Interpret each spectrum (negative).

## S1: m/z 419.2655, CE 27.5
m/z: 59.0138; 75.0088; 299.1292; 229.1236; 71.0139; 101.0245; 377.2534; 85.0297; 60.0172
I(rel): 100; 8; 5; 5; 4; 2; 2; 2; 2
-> Precursor ion composition C21H39O8-; no structure assigned.

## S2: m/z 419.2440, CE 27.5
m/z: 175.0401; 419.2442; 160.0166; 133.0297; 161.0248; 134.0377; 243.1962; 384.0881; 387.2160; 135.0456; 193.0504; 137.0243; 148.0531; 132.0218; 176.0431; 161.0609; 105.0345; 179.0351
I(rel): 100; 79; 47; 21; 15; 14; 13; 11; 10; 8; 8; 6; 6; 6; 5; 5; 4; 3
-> Ion C24H35O6-, likely [M-H]- of C24H36O6; structure open. (p = 0.99).
Ranked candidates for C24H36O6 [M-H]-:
- COc1cc(C=CC(=O)OCCCCCCCCCCCCCC(=O)O)ccc1O (in silico) 0.21
- not listed 0.79

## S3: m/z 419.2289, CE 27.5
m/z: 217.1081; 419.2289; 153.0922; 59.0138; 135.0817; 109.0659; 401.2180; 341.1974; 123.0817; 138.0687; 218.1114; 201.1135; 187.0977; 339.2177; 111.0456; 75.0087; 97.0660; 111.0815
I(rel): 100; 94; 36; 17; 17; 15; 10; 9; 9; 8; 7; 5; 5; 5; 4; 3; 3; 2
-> Ion C20H35O9-, likely [M-H]- of C20H36O9; structure open. (p = 0.93).

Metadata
Source given for the study: Nephrolepis auriculata
Mass spectrometer: Q Exactive
Project: Reference metabolome of Nephrolepis auriculata, several tissues, redundant spectra removed
